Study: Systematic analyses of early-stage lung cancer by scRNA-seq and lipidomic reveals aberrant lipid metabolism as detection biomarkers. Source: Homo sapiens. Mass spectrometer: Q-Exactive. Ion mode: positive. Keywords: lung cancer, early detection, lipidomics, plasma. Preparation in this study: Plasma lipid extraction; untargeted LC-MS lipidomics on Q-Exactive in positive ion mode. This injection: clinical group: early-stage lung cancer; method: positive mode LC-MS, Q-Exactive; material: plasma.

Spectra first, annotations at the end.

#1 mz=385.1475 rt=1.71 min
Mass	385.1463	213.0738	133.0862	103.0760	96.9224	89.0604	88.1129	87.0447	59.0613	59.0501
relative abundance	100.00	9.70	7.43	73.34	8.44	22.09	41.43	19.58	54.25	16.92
annotation	C16H26NaO9+ precursor	C8H14NaO5+	C6H13O3+	C5H11O2+	-	C4H9O2+	-	C4H7O2+	-	C3H7O+
#2 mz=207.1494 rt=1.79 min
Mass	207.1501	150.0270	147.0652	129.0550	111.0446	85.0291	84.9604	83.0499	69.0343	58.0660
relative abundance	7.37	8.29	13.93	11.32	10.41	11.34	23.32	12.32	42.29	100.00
annotation	C12H19N2O+ precursor	-	-	-	-	-	-	C5H7O+	C4H5O+	C3H8N+
#3 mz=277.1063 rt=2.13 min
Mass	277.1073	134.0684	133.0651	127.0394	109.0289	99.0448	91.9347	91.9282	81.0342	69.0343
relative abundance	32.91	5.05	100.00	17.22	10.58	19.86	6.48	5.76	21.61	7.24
annotation	C15H17O5+ precursor	-	C9H9O+	C6H7O3+	-	C5H7O2+	-	-	-	C4H5O+
#4 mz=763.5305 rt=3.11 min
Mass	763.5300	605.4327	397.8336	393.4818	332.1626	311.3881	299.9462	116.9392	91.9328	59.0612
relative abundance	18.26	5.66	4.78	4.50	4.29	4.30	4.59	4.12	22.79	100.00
annotation	C39H75N2O12+ precursor	C32H61O10+	-	-	-	-	-	-	-	C2H7N2+
#5 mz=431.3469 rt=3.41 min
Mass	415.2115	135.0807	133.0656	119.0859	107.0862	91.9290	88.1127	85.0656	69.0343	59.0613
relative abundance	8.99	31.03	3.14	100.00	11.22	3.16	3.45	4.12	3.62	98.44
annotation	-	C9H11O+	-	C9H11+	C8H11+	-	-	C5H9O+	-	C2H7N2+
#6 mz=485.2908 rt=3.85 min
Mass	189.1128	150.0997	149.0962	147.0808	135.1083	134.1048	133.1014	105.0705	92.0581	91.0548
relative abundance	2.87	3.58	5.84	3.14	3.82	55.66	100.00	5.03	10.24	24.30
annotation	-	-	C10H13O+	-	-	-	C10H13+	C8H9+	-	C7H7+
#7 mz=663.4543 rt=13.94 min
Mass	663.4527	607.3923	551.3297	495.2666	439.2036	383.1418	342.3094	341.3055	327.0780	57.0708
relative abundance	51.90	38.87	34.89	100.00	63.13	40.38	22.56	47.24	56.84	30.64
annotation	C42H64O4P+ precursor	C38H56O4P+	C34H48O4P+	C30H40O4P+	C26H32O4P+	C22H24O4P+	-	-	C18H16O4P+	C4H9+
#8 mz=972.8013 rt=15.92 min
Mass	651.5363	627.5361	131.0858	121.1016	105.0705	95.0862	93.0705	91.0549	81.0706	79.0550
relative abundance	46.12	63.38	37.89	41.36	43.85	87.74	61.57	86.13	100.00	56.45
annotation	C43H71O4+	C41H71O4+	C10H11+	C9H13+	C8H9+	C7H11+	C7H9+	C7H7+	C6H9+	C6H7+
#9 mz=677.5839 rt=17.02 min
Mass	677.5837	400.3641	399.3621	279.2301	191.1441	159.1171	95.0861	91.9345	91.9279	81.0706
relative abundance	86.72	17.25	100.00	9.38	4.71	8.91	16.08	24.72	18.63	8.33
annotation	C44H78NaO3+ precursor	-	-	C16H32NaO2+	C13H19O+	C12H15+	C7H11+	-	-	C6H9+

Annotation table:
1 (385.1475): C16H26NaO9+; most likely C16H26O9 as [M+Na]+. No structure assigned. Class: Carboxylic acids and derivatives.
Chance of each structure for C16H26O9 [M+Na]+: O=C(O)CCCCC(=O)OCCOC(=O)CCCCC(=O)OCCO (in silico): 0.10; something else: 0.90
2 (207.1494): C12H19N2O+; most likely C12H18N2O as [M+H]+. No structure assigned. Estimated probability 0.93.
Chance of each structure for C12H18N2O [M+H]+: Norlidocaine, CCNCC(=O)Nc1c(C)cccc1C: 0.23; 2-amino-2',6'-butyroxylidide, CCC(N)C(=O)Nc1c(C)cccc1C: 0.04; 2-(dimethylamino)-N-(2,6-dimethylphenyl)acetamide, Cc1cccc(C)c1NC(=O)CN(C)C: 0.04; something else: 0.69
3 (277.1063): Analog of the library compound (CCc1ccc(C(=O)Oc2coc(CO)cc2=O)cc1); mass difference +2.0157, +H2. That gives C15H16O5 ([M+H]+). Treat the relationship as a lead only.
4 (763.5305): The ion is C39H75N2O12+. This ion alone may not settle the call. Estimated probability 0.91.
5 (431.3469): The ion is C23H47N2O5+. This ion alone may not settle the call. Estimated probability 0.92.
6 (485.2908): The ion is C29H41O6+. Class: Benzene and substituted derivatives.
7 (663.4543): C42H64O4P+; most likely C42H63O4P as [M+H]+. No structure assigned. Class: Organic phosphoric acids and derivatives. Estimated probability 0.92.
Chance of each structure for C42H63O4P [M+H]+: Tris(2,4-di-tert-butylphenyl)phosphate, CC(C)(C)c1ccc(OP(=O)(Oc2ccc(C(C)(C)C)cc2C(C)(C)C)Oc2ccc(C(C)(C)C)cc2C(C)(C)C)c(C(C)(C)C)c1: 0.30; tris(3,4-ditert-butylphenyl) phosphate, CC(C)(C)c1ccc(OP(=O)(Oc2ccc(C(C)(C)C)c(C(C)(C)C)c2)Oc2ccc(C(C)(C)C)c(C(C)(C)C)c2)cc1C(C)(C)C: 0.07; tris(3,5-ditert-butylphenyl) phosphate, CC(C)(C)c1cc(OP(=O)(Oc2cc(C(C)(C)C)cc(C(C)(C)C)c2)Oc2cc(C(C)(C)C)cc(C(C)(C)C)c2)cc(C(C)(C)C)c1: 0.05; tris(2,3-ditert-butylphenyl) phosphate, CC(C)(C)c1cccc(OP(=O)(Oc2cccc(C(C)(C)C)c2C(C)(C)C)Oc2cccc(C(C)(C)C)c2C(C)(C)C)c1C(C)(C)C: 0.04; CC(C)(C)c1ccc(OP(=O)(Oc2ccccc2)Oc2ccc(C(C)(C)C)c(C(C)(C)C)c2C(C)(C)C)c(C(C)(C)C)c1C(C)(C)C (in silico): 0.03; something else: 0.51
8 (972.8013): Lipid: TG 60:10 (C63H102O6, [M+NH4]+).
9 (677.5839): C44H78NaO3+; most likely C44H78O3 as [M+Na]+. No structure assigned. Class: Steroids and steroid derivatives. This ion alone may not settle the call. Estimated probability 0.91.
